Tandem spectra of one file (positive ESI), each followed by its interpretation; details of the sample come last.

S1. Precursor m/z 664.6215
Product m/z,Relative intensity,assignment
262.2521,4,C18H32N+
263.2362,5,C18H31O+
264.2678,5,C18H34N+
265.2518,9,C18H33O+
280.2625,18,C18H34NO+
282.2783,6,C18H36NO+
298.2733,6,C18H36NO2+
310.2732,4,C19H36NO2+
354.3721,6,C23H48NO+
424.3775,4,C26H50NO3+
618.6164,9,C41H80NO2+
636.6276,6,C41H82NO3+
646.6083,26,C42H80NO3+
664.6220,100,C42H82NO4+ (precursor)
Call: The ion is C42H82NO4+. Confidence 0.98. Retention 25.0 min.

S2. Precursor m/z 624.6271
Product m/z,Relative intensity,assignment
270.2785,3,
280.2988,6,C19H38N+
284.2941,10,C18H38NO+
296.3302,3,
298.3096,13,C19H40NO+
300.3250,4,
312.3252,4,
322.3459,7,C22H44N+
326.3409,7,C21H44NO+
340.3564,15,C22H46NO+
354.3721,6,C23H48NO+
356.3880,3,
588.6058,8,C40H78NO+
606.6163,100,C40H80NO2+
Call: C40H82NO3+; most likely C40H81NO3 as [M+H]+. No structure assigned. Class: Sphingolipids. Confidence 1.00. Retention 25.0 min.

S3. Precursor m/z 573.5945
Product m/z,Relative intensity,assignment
95.0849,60,C7H11+
97.1006,38,C7H13+
107.0851,15,C8H11+
109.1007,53,C8H13+
111.1163,32,C8H15+
121.1007,26,C9H13+
123.1164,41,C9H15+
135.1165,29,C10H15+
137.1321,23,C10H17+
149.1320,28,C11H17+
153.0541,16,
163.1477,18,C12H19+
555.5871,22,C40H75+
573.5974,100,C40H77O+ (precursor)
Call: Best ion formula, uncertain: C40H77O+. Confidence 0.77. Retention 25.0 min.

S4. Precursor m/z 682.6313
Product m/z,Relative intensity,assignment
245.2258,4,
262.2522,23,C18H32N+
263.2358,8,C18H31O+
264.2667,5,C18H34N+
280.2625,32,C18H34NO+
282.2789,9,C18H36NO+
298.2732,18,C18H36NO2+
300.2882,6,C18H38NO2+
316.2838,4,
384.3834,8,C24H50NO2+
628.5966,5,
646.6122,24,C42H80NO3+
663.7200,8,
664.6192,100,C42H82NO4+
Call: C42H84NO5+; most likely C42H83NO5 as [M+H]+. No structure assigned. Class: Sphingolipids. Confidence 0.99. Retention 25.1 min.

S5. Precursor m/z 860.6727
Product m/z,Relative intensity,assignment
93.0693,26,C7H9+
95.0849,33,C7H11+
107.0850,19,C8H11+
119.0850,21,C9H11+
121.1008,42,C9H13+
133.1007,22,C10H13+
135.1165,24,C10H15+
147.1163,20,C11H15+
184.0728,100,
565.4241,41,C37H57O4+
595.4716,45,C39H63O4+
842.6904,21,
842.8079,17,
860.6809,72,C55H90NO6+ (precursor)
Call: Lipid: TG 52:10 (C55H86O6, [M+NH4]+). Sum composition; the individual chains are not resolved. Retention 25.1 min.

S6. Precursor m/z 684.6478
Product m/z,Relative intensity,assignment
252.2679,10,C17H34N+
264.2677,44,C18H34N+
265.2516,18,C18H33O+
270.2783,3,
282.2782,100,C18H36NO+
300.2887,46,C18H38NO2+
318.2993,6,C18H40NO3+
366.3714,2,
384.3827,9,C24H50NO2+
426.3934,2,
618.6183,2,
630.6161,6,C42H80NO2+
648.6269,34,C42H82NO3+
666.6371,83,C42H84NO4+
Call: C42H86NO5+; most likely C42H85NO5 as [M+H]+. No structure assigned. Confidence 0.99. Retention 25.1 min.

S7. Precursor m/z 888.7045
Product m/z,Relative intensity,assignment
95.0849,19,C7H11+
119.0851,15,C9H11+
129.0695,19,C10H9+
133.1008,17,C10H13+
149.0956,21,C10H13O+
161.1320,16,C12H17+
171.1164,23,C13H15+
241.1946,22,C18H25+
259.2048,100,C18H27O+
337.2730,26,C21H37O3+
595.4713,16,C39H63O4+
609.2680,19,
610.1624,51,
610.2720,28,
Call: C57H94NO6+; most likely C57H90O6 as [M+NH4]+. No structure assigned. Class: Glycerolipids. Confidence 0.99. Retention 25.1 min.

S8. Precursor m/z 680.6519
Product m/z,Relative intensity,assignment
262.2521,17,C18H32N+
264.2677,23,C18H34N+
265.2518,11,C18H33O+
280.2626,22,C18H34NO+
282.2784,40,C18H36NO+
296.2938,11,C19H38NO+
298.2732,23,C18H36NO2+
300.2888,30,C18H38NO2+
314.3040,6,C19H40NO2+
316.2834,14,C18H38NO3+
382.4033,9,C25H52NO+
644.6352,16,C43H82NO2+
661.6998,6,
662.6442,100,C43H84NO3+
Call: The ion is C43H86NO4+. Class: Sphingolipids. Confidence 1.00. Retention 25.1 min.

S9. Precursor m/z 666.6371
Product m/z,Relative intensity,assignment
252.2677,1,C17H34N+
264.2675,6,C18H34N+
265.2516,4,C18H33O+
282.2782,22,C18H36NO+
300.2885,26,C18H38NO2+
311.2937,1,
384.3824,2,
426.3921,1,
436.4141,1,
630.6164,2,C42H80NO2+
648.6269,15,C42H82NO3+
666.6367,100,C42H84NO4+ (precursor)
Call: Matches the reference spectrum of Cer 42:1;O3: C42H83NO4, ion [M+H]+. Only the total of carbons and double bonds is known. Compound class: ceramide. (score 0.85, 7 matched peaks). Retention 25.2 min.

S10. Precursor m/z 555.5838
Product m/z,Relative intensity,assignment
95.0849,25,C7H11+
97.1005,14,C7H13+
109.1007,24,C8H13+
111.1163,13,C8H15+
121.1007,11,C9H13+
123.1163,16,C9H15+
135.1164,15,C10H15+
149.1320,24,C11H17+
163.1476,24,C12H19+
289.2880,12,C21H37+
303.3036,25,C22H39+
359.3661,20,C26H47+
373.3816,13,C27H49+
555.5843,100,C40H75+ (precursor)
Call: The ion is C40H75+. Confidence 0.93. Retention 25.2 min.

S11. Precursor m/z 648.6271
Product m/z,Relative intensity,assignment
252.2680,13,C17H34N+
263.2362,4,C18H31O+
264.2677,46,C18H34N+
265.2516,3,C18H33O+
280.2625,18,C18H34NO+
282.2784,14,C18H36NO+
292.2986,4,C20H38N+
298.2737,2,C18H36NO2+
300.2884,2,C18H38NO2+
368.3874,3,C24H50NO+
384.3817,3,C24H50NO2+
392.3872,4,C26H50NO+
630.6174,9,C42H80NO2+
648.6247,100,C42H82NO3+ (precursor)
Call: [M+H]+ of Cer 18:1;O2/24:1, C42H81NO3 (rule-based lipid annotation). Retention 25.3 min.

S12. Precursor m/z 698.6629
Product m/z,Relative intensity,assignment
252.2679,11,C17H34N+
264.2677,44,C18H34N+
265.2517,18,C18H33O+
270.2782,3,
278.2834,3,
282.2783,100,C18H36NO+
296.2937,8,C19H38NO+
300.2887,48,C18H38NO2+
314.3044,4,
318.2989,7,C18H40NO3+
398.3982,8,C25H52NO2+
644.6321,6,C43H82NO2+
662.6433,36,C43H84NO3+
680.6533,91,C43H86NO4+
Call: C43H88NO5+; most likely C43H87NO5 as [M+H]+. No structure assigned. Confidence 0.99. Retention 25.3 min.

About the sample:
Source given for the study: soil microbial community
MS platform: LTQ Orbitrap Velos Pro
Preparation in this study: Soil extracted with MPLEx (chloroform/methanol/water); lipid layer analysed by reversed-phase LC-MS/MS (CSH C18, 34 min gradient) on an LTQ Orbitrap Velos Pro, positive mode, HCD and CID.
Time: 30 min after wet-up
Method: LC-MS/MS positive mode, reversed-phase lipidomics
Material: arid grassland soil
Treatment: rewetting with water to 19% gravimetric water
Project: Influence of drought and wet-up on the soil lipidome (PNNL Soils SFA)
